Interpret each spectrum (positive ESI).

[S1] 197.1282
INTENSE (>30%): 81.044 [C4H5N2+ (C6H12O2 lost)]; 82.052; 140.045; 151.123 [C9H15N2+ (CH2O2 lost)]; 174.982; 179.117 [C10H15N2O+ (H2O lost)] | MODERATE (10-30%): 95.059 [C5H7N2+ (C5H10O2 lost)]; 106.063 [C7H8N+ (C3H9NO2 lost)]; 121.073; 122.085; 123.092 [C7H11N2+ (C3H6O2 lost)]; 133.076 [C8H9N2+ (C2H8O2 lost)]; 136.077 [C8H10NO+ (C2H7NO lost)]; 137.109 [C8H13N2+ (C2H4O2 lost)]; 138.961; 151.086 [C8H11N2O+ (C2H6O lost)]; 156.972; 176.980; 197.130 [precursor] | FAINT (<10%): 96.066; 109.076 [C6H9N2+ (C4H8O2 lost)]; 153.056
Likely formula C10H16N2O2 ([M+H]+, ion C10H17N2O2+). Confidence 0.94. Elutes at 0.9 min.
Chance of each structure for C10H16N2O2 [M+H]+: 7-(1H-imidazol-2-yl)heptanoic acid, O=C(O)CCCCCCc1ncc[nH]1 (15%); 7-(1H-imidazol-5-yl)heptanoic acid, O=C(O)CCCCCCc1cnc[nH]1 (8%); not listed (77%)

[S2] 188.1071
INTENSE (>30%): 144.081 [C10H10N+ (C2H4O lost)]; 188.106 [precursor] | MODERATE (10-30%): 107.072; 127.038; 145.086 | FAINT (<10%): 92.046; 94.065 [C6H8N+ (C6H6O lost)]; 95.048 [C6H7O+ (C6H7N lost)]; 106.065 [C7H8N+ (C5H6O lost)]; 109.066 [C7H9O+ (C5H5N lost)]; 112.014; 115.054 [C9H7+ (C3H7NO lost)]; 128.057; 130.067; 131.072; 137.023; 155.034; 158.097 [C11H12N+ (CH2O lost)]; 160.109; 172.075 [C11H10NO+ (CH4 lost)]; 172.971; 176.981
Composition C12H14NO+; not identified further. Class: Pyridines and derivatives. Confidence 0.95. Elutes at 1.7 min.

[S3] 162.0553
INTENSE (>30%): 116.049 [C8H6N+ (CH2O2 lost)]; 144.044 [C9H6NO+ (H2O lost)]; 162.055 [precursor] | MODERATE (10-30%): 89.038 [C7H5+ (C2H3NO2 lost)] | FAINT (<10%): 90.040; 117.053; 134.060 [C8H8NO+ (CO lost)]; 145.049; 154.040
Composition C9H8NO2+; not identified further. Confidence 1.00. Elutes at 2.5 min.

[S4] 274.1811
INTENSE (>30%): 215.107 [C14H15O2+ (C3H9N lost)]; 274.181 [precursor] | MODERATE (10-30%): 149.059 [C9H9O2+ (C8H15N lost)]; 217.122 [C14H17O2+ (C3H7N lost)]; 234.953 | FAINT (<10%): 156.081 [C11H10N+ (C6H14O2 lost)]; 161.059 [C10H9O2+ (C7H15N lost)]; 173.060 [C11H9O2+ (C6H15N lost)]; 175.076 [C11H11O2+ (C6H13N lost)]; 184.077; 198.929; 202.090; 209.108; 210.113; 216.108; 216.940; 218.127; 229.100; 252.962; 255.114; 272.126; 272.166
Composition C17H24NO2+; not identified further. Class: Morphinans. Confidence 0.95. Elutes at 2.7 min.

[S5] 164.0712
INTENSE (>30%): 94.065 [C6H8N+ (C3H2O2 lost)]; 118.065 [C8H8N+ (CH2O2 lost)]; 122.060 [C7H8NO+ (C2H2O lost)]; 146.061 [C9H8NO+ (H2O lost)]; 164.071 [precursor] | MODERATE (10-30%): 91.054 [C7H7+ (C2H3NO2 lost)]; 104.049 [C7H6N+ (C2H4O2 lost)]; 105.045; 117.058; 119.050 [C8H7O+ (CH3NO lost)]; 136.076 [C8H10NO+ (CO lost)] | FAINT (<10%): 77.039 [C6H5+ (C3H5NO2 lost)]; 93.057; 95.050 [C6H7O+ (C3H3NO lost)]; 110.060; 116.049; 117.031; 123.064; 128.050 [C9H6N+ (2 H2O lost)]; 134.060 [C8H8NO+ (CH2O lost)]; 135.068; 147.066
Composition C9H10NO2+; not identified further. Confidence 1.00. Elutes at 2.8 min.

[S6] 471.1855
INTENSE (>30%): 471.185 [precursor] | MODERATE (10-30%): 234.087 | FAINT (<10%): 164.070; 185.043; 201.037; 219.062 [C10H12NaO4+]; 233.078; 235.091; 256.048; 259.082 [C11H15O7+]; 261.110 [C13H18NaO4+]; 262.115; 267.156; 277.107; 283.153; 307.123; 307.152; 309.131 [C14H22NaO6+ (C6H10O5 lost)]; 440.168; 441.176 [C19H30NaO10+ (CH2O lost)]; 469.172; 469.249
Likely formula C20H32O11 ([M+Na]+, ion C20H32NaO11+). Confidence 0.94. Elutes at 2.8 min.
Chance of each structure for C20H32O11 [M+Na]+: COc1cc(CCCO)cc(OC)c1OC(CO)COC1OC(CO)C(O)C(O)C1O (in silico) (16%); COc1cc(OC(CO)COC2OC(CO)C(O)C(O)C2O)c(OC)cc1CCCO (8%); not listed (76%)

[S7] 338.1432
INTENSE (>30%): 258.186 [C17H24NO+ (SO3 lost)] | MODERATE (10-30%): 199.112; 201.128; 259.189; 338.144 [precursor] | FAINT (<10%): 133.065 [C9H9O+]; 145.065; 202.130
Likely formula C17H23NO4S ([M+H]+, ion C17H24NO4S+). Class: Morphinans. Confidence 0.97. Elutes at 2.8 min.
Chance of each structure for C17H23NO4S [M+H]+: CN1CCC23CCCCC2C1Cc1ccc(OS(=O)(=O)O)cc13 (in silico) (15%); not listed (85%)

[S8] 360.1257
INTENSE (>30%): 280.169 [C17H23NNaO+ (SO3 lost)] | MODERATE (10-30%): 163.075 [C10H11O2+ (C7H12NNaO2S lost)]; 281.171; 360.124 [precursor] | FAINT (<10%): 105.034 [C7H5O+]; 120.081; 146.061; 214.108; 219.149; 223.109; 358.170
Likely formula C17H23NO4S ([M+Na]+, ion C17H23NNaO4S+). Class: Morphinans. Another ion of the same compound would help confirm this. Confidence 0.90. Elutes at 2.9 min.

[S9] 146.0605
INTENSE (>30%): 128.050 [C9H6N+ (H2O lost)]; 146.061 [precursor] | MODERATE (10-30%): 129.047 | FAINT (<10%): 75.024; 101.039; 105.045; 119.049; 130.042
Composition C9H8NO+; not identified further. Class: Isoquinolines and derivatives. Confidence 1.00. Elutes at 2.9 min.

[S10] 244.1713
INTENSE (>30%): 133.065 [C9H9O+ (C7H13N lost)]; 157.066 [C11H9O+ (C5H13N lost)]; 199.113 [C14H15O+ (C2H7N lost)]; 201.129 [C14H17O+ (C2H5N lost)]; 244.171 [precursor] | MODERATE (10-30%): 145.066 [C10H9O+ (C6H13N lost)]; 159.081 [C11H11O+ (C5H11N lost)]; 200.117 | FAINT (<10%): 107.050 [C7H7O+ hydroxybenzyl]; 134.068; 146.069; 147.081 [C10H11O+ (C6H11N lost)]; 158.069; 171.082 [C12H11O+ (C4H11N lost)]; 171.118 [C13H15+ (C3H7NO lost)]; 185.098 [C13H13O+ (C3H9N lost)]; 202.132; 215.145 [C15H19O+ (CH3N lost)]; 227.145 [C16H19O+ (NH3 lost)]
[M+H]+ of Norlevorphanol (C16H21NO); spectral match. c1c(O)ccc2c1C13CCCCC1C(C2)NCC3. Elutes at 3.0 min.

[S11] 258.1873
INTENSE (>30%): 199.113 [C14H15O+ (C3H9N lost)]; 258.187 [precursor] | MODERATE (10-30%): 133.066 [C9H9O+ (C8H15N lost)]; 157.065 [C11H9O+ (C6H15N lost)]; 201.128 [C14H17O+ (C3H7N lost)] | FAINT (<10%): 105.035; 107.049 [C7H7O+ (C10H17N lost)]; 121.067; 134.069; 145.065 [C10H9O+ (C7H15N lost)]; 146.068; 158.069; 159.082 [C11H11O+ (C6H13N lost)]; 160.085; 171.118; 185.097 [C13H13O+ (C4H11N lost)]; 187.114; 200.117; 202.132; 227.145; 234.952; 240.197
Composition C17H24NO+; not identified further. Confidence 1.00. Elutes at 3.0 min.

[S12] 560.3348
INTENSE (>30%): 89.061 [C4H9O2+]; 133.087 [C6H13O3+]; 155.072; 543.309 | MODERATE (10-30%): 87.044 [C4H7O2+]; 99.045 [C5H7O2+]; 111.045 [C6H7O2+]; 125.062; 173.083; 175.098 [C8H15O4+]; 177.114; 181.051 [C9H9O4+]; 195.126; 199.100; 243.127; 287.153; 291.125; 305.163; 323.151; 337.107; 544.315 | FAINT (<10%): 239.151
Composition C24H50NO13+; not identified further. Confidence 0.99. Elutes at 3.2 min.

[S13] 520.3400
INTENSE (>30%): 89.061 [C4H9O2+]; 133.087 [C6H13O3+]; 177.114 | MODERATE (10-30%): 503.312 | FAINT (<10%): 87.044 [C4H7O2+]; 90.064; 131.072; 134.090; 175.098; 178.118; 221.142; 265.168; 267.161; 291.124; 459.286; 504.316; 517.232; 520.338
Composition C22H50NO12+; not identified further. Class: Organooxygen compounds. Confidence 0.97. Elutes at 3.2 min.

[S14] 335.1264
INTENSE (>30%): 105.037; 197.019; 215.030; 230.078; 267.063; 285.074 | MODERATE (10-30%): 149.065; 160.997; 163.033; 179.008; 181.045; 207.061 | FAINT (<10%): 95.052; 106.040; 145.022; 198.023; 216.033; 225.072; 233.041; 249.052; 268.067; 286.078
No confident match or formula. Elutes at 3.7 min.

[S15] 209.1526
INTENSE (>30%): 105.033 [C7H5O+ (C6H16O lost)]; 149.060 | MODERATE (10-30%): 174.984 | FAINT (<10%): 77.038 [C6H5+ (C7H16O2 lost)]; 84.959; 91.054 [C7H7+ (C6H14O2 lost)]; 93.070; 95.048 [C6H7O+ (C7H14O lost)]; 104.957; 105.070; 106.038; 123.080; 133.100; 135.115; 150.060; 156.973; 183.033; 184.967
Composition C13H21O2+; not identified further. Confidence 0.99. Elutes at 4.7 min.

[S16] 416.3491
INTENSE (>30%): 416.350 [precursor] | MODERATE (10-30%): 161.131 [C12H17+]; 255.208 [C19H27+ (C8H19NO2 lost)]; 273.219 [C19H29O+ (C8H17NO lost)]; 398.339 [C27H44NO+ (H2O lost)] | FAINT (<10%): 107.084 [C8H11+]; 114.090 [C6H12NO+]; 126.126 [C8H16N+]; 133.101; 135.115 [C10H15+]; 145.099; 147.116 [C11H15+]; 159.115 [C12H15+]; 162.135; 173.131; 228.194; 230.119; 256.213; 274.223; 295.140; 387.203; 399.340
[M+H]+ of C27H45NO2. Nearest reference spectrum Tomatidine, C12(C)CCC3C(CCC4CC(O)CCC43C)C1CC1OC3(CCC(C)CN3)C(C)C12; the fit is partial, so an isomer is as likely. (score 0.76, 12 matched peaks). Elutes at 5.0 min.

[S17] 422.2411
INTENSE (>30%): 130.064 [C9H8N+]; 168.101 [C9H14NO2+] | MODERATE (10-30%): 131.067; 180.100 [C10H14NO2+] | FAINT (<10%): 108.079 [C7H10N+]; 126.090; 150.091; 169.105; 181.104; 233.112; 275.171; 293.184 [C16H25N2O3+ (C9H7N lost)]; 419.238; 420.243; 420.309
Likely formula C25H31N3O3 ([M+H]+, ion C25H32N3O3+). Confidence 0.90. Elutes at 5.1 min.

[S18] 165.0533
INTENSE (>30%): 84.960; 105.034 [C7H5O+ (C2H4O2 lost)]; 121.028 [C7H5O2+ (C2H4O lost)] | MODERATE (10-30%): 77.038 [C6H5+ (C3H4O3 lost)]; 95.049 [C6H7O+ (C3H2O2 lost)]; 106.035; 165.052 | FAINT (<10%): 102.972
Composition C9H9O3+; not identified further. Confidence 1.00. Elutes at 5.1 min.

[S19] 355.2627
INTENSE (>30%): 145.100 [C11H13+]; 309.257 [C23H33+ (CH2O2 lost)]; 355.264 [precursor] | MODERATE (10-30%): 147.116 [C11H15+]; 149.132 [C11H17+]; 159.116 [C12H15+ (C12H20O2 lost)]; 161.132 [C12H17+ (C12H18O2 lost)]; 199.148 [C15H19+ (C9H16O2 lost)]; 201.163 [C15H21+ (C9H14O2 lost)]; 213.163 [C16H21+ (C8H14O2 lost)]; 227.178 [C17H23+ (C7H12O2 lost)]; 310.261 | FAINT (<10%): 105.069 [C8H9+]; 119.084 [C9H11+]; 131.084 [C10H11+]; 133.101 [C10H13+]; 146.104; 173.132 [C13H17+ (C11H18O2 lost)]; 185.132 [C14H17+ (C10H18O2 lost)]; 245.153 [C16H21O2+ (C8H14 lost)]; 259.169 [C17H23O2+ (C7H12 lost)]; 337.251 [C24H33O+ (H2O lost)]
Composition C24H35O2+; not identified further. Class: Steroids and steroid derivatives. Possibly formed in the source. Confidence 1.00. Elutes at 5.6 min.

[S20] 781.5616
INTENSE (>30%): 309.257 [C23H33+]; 355.263 [C24H35O2+]; 373.274 [C24H37O3+]; 391.284 [C24H39O4+] | MODERATE (10-30%): 310.261; 337.252 [C24H33O+]; 356.266; 374.277; 392.288 | FAINT (<10%): 215.179; 245.153; 319.242; 327.268; 338.255; 357.270; 375.279
Composition C48H77O8+; not identified further. Class: Steroids and steroid derivatives. Confidence 1.00. Elutes at 5.6 min.

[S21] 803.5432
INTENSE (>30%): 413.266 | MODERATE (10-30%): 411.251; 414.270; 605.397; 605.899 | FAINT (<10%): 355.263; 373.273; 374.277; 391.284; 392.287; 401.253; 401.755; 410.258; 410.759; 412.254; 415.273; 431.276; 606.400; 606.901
Composition C48H76NaO8+; not identified further. Class: Steroids and steroid derivatives. Confidence 1.00. Elutes at 5.6 min.

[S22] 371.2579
INTENSE (>30%): 145.101 [C11H13+]; 147.116 [C11H15+]; 199.149 [C15H19+ (C9H16O3 lost)]; 325.253 [C23H33O+ (CH2O2 lost)] | MODERATE (10-30%): 105.070 [C8H9+]; 107.085 [C8H11+]; 119.085 [C9H11+]; 133.101 [C10H13+]; 157.101 [C12H13+]; 159.117 [C12H15+]; 161.131 [C12H17+]; 185.132 [C14H17+ (C10H18O3 lost)]; 197.131 [C15H17+ (C9H18O3 lost)]; 211.148 [C16H19+ (C8H16O3 lost)]; 213.163 [C16H21+ (C8H14O3 lost)]; 307.242 [C23H31+ (CH2O2 + H2O lost)]; 309.257 [C23H33+ (CH2O3 lost)]; 326.257; 335.237 [C24H31O+ (2 H2O lost)]; 353.247 [C24H33O2+ (H2O lost)] | FAINT (<10%): 148.120; 243.138 [C16H19O2+ (C8H16O lost)]
Composition C24H35O3+; not identified further. Class: Steroids and steroid derivatives. Confidence 1.00. Elutes at 5.7 min.

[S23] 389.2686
INTENSE (>30%): 145.101 [C11H13+]; 147.117 [C11H15+]; 325.253 [C23H33O+ (CH2O2 + H2O lost)]; 353.248 [C24H33O2+ (2 H2O lost)] | MODERATE (10-30%): 119.085 [C9H11+]; 133.101 [C10H13+]; 148.120; 157.101 [C12H13+]; 159.117 [C12H15+]; 161.132 [C12H17+]; 197.132 [C15H17+ (C9H20O4 lost)]; 199.148 [C15H19+ (C9H18O4 lost)]; 211.148 [C16H19+ (C8H18O4 lost)]; 213.164 [C16H21+ (C8H16O4 lost)]; 229.159 [C16H21O+ (C8H16O3 lost)]; 243.137 [C16H19O2+ (C8H18O2 lost)]; 307.242 [C23H31+ (CH6O4 lost)]; 326.256; 335.237 [C24H31O+ (3 H2O lost)]; 371.258 [C24H35O3+ (H2O lost)] | FAINT (<10%): 107.085 [C8H11+]; 185.132 [C14H17+]
Composition C24H37O4+; not identified further. Class: Steroids and steroid derivatives. Confidence 1.00. Elutes at 5.7 min.

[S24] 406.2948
INTENSE (>30%): 147.116 [C11H15+]; 325.252 [C23H33O+ (CH7NO3 lost)]; 353.247 [C24H33O2+ (2 H2O + NH3 lost)]; 371.258 [C24H35O3+ (H2O + NH3 lost)] | MODERATE (10-30%): 133.100 [C10H13+]; 145.100 [C11H13+]; 157.099 [C12H13+]; 161.132 [C12H17+]; 199.148 [C15H19+]; 211.148 [C16H19+ (C8H21NO4 lost)]; 307.242 [C23H31+ (CH9NO4 lost)]; 326.256; 335.238 [C24H31O+ (H9NO3 lost)]; 354.252; 355.262; 372.261 | FAINT (<10%): 95.085 [C7H11+]; 119.087; 143.086 [C11H11+]; 146.104; 148.117; 404.251
Likely formula C24H36O4 ([M+NH4]+, ion C24H40NO4+). Class: Steroids and steroid derivatives. Confidence 0.95. Elutes at 5.8 min.
Chance of each structure for C24H36O4 [M+NH4]+: 3,12-Diketocholanic acid, CC(CCC(=O)O)C1CCC2C3CCC4CC(=O)CCC4(C)C3CC(=O)C12C (45%); 3,7-Diketocholanic acid, CC(CCC(=O)O)C1CCC2C3C(=O)CC4CC(=O)CCC4(C)C3CCC12C (7%); not listed (48%)

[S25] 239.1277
INTENSE (>30%): 105.033 [C7H5O+ (C6H14O3 lost)] | MODERATE (10-30%): 163.076 [C10H11O2+ (C3H8O2 lost)]; 215.021 | FAINT (<10%): 77.039; 81.069 [C6H9+ (C7H10O4 lost)]; 93.072; 95.048 [C6H7O+ (C7H12O3 lost)]; 106.037; 119.085 [C9H11+ (C4H8O4 lost)]; 121.027 [C7H5O2+ (C6H14O2 lost)]; 121.103; 133.032; 143.084; 160.989; 179.002; 197.014; 231.016
Likely formula C13H18O4 ([M+H]+, ion C13H19O4+). Class: Benzene and substituted derivatives. Confidence 0.95. Elutes at 5.9 min.
Chance of each structure for C13H18O4 [M+H]+: 1-(2-hydroxypropoxy)propan-2-yl benzoate, CC(O)COCC(C)OC(=O)c1ccccc1 (12%); 3-(3-hydroxypropoxy)propyl benzoate, O=C(OCCCOCCCO)c1ccccc1 (9%); 2-(2-hydroxypropoxy)propyl benzoate, CC(O)COC(C)COC(=O)c1ccccc1 (8%); 1-(1-hydroxypropan-2-yloxy)propan-2-yl benzoate, CC(CO)OCC(C)OC(=O)c1ccccc1 (5%); 2-(1-hydroxypropan-2-yloxy)propyl benzoate, CC(CO)OC(C)COC(=O)c1ccccc1 (4%); not listed (62%)

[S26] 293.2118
INTENSE (>30%): 151.111 [C10H15O+ (C8H14O2 lost)]; 293.211 [precursor] | MODERATE (10-30%): 95.049 [C6H7O+ (C12H22O2 lost)]; 119.088; 131.085 [C10H11+ (C8H18O3 lost)]; 135.117 [C10H15+ (C8H14O3 lost)]; 197.013; 215.023; 278.211 | FAINT (<10%): 81.070 [C6H9+]; 93.070 [C7H9+]; 105.069 [C8H9+ (C10H20O3 lost)]; 109.064 [C7H9O+ (C11H20O2 lost)]; 133.103 [C10H13+ (C8H16O3 lost)]; 145.101 [C11H13+ (C7H16O3 lost)]; 149.095 [C10H13O+ (C8H16O2 lost)]; 163.110 [C11H15O+ (C7H14O2 lost)]; 177.128 [C12H17O+ (C6H12O2 lost)]; 179.005; 245.068; 250.218; 279.132
Composition C18H29O3+; not identified further. Confidence 1.00. Elutes at 6.2 min.

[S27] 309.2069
INTENSE (>30%): 165.092 [C10H13O2+ (C8H16O2 lost)]; 193.123 [C12H17O2+ (C6H12O2 lost)] | MODERATE (10-30%): 123.044 [C7H7O2+ (C11H22O2 lost)]; 166.096; 179.108 [C11H15O2+ (C7H14O2 lost)]; 194.127 | FAINT (<10%): 81.072; 93.071 [C7H9+]; 95.052; 95.086 [C7H11+]; 105.034 [C7H5O+]; 109.101 [C8H13+]; 125.097 [C8H13O+ (C10H16O3 lost)]; 133.102; 135.079 [C9H11O+ (C9H18O3 lost)]; 149.061 [C9H9O2+ (C9H20O2 lost)]; 163.113 [C11H15O+ (C7H14O3 lost)]; 180.112; 207.137; 215.022; 263.200 [C17H27O2+ (CH2O2 lost)]; 291.197 [C18H27O3+ (H2O lost)]
Composition C18H29O4+; not identified further. Confidence 1.00. Elutes at 6.4 min.

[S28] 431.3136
INTENSE (>30%): 106.050 [C3H8NO3+]; 145.061 [C5H9N2O3+]; 149.097 [C10H13O+]; 163.072 [C5H11N2O4+]; 280.265 [C18H34NO+ (C4H9NO5 lost)]; 387.156; 405.163 | MODERATE (10-30%): 95.086 [C7H11+]; 116.035 [C4H6NO3+]; 121.102 [C9H13+]; 133.103 [C10H13+]; 135.117 [C10H15+]; 161.132 [C12H17+]; 189.127 [C13H17O+]; 233.226 [C17H29+ (C5H14N2O6 lost)]; 251.239 [C17H31O+ (C5H12N2O5 lost)]; 271.210; 281.270; 406.171; 423.178; 429.269; 429.311
Likely formula C22H42N2O6 ([M+H]+, ion C22H43N2O6+). Class: Carboxylic acids and derivatives. Confidence 0.94. Elutes at 6.5 min.
Chance of each structure for C22H42N2O6 [M+H]+: N-3-hydroxy-13-methyl-hexadecanoyl glycyl-serine, CC(C)CCCCCCCCCCCC(O)CC(=O)NCC(=O)NC(CO)C(=O)O (30%); CCCCCCCCCCCCCCC(O)CC(=O)NCC(=O)NC(CO)C(=O)O (in silico) (5%); not listed (65%)

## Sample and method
Source: Homo sapiens
Instrument: impact
This injection: material: Urine; method: C18 RP-UHPLC, positive mode, Bruker Maxis Impact
Study: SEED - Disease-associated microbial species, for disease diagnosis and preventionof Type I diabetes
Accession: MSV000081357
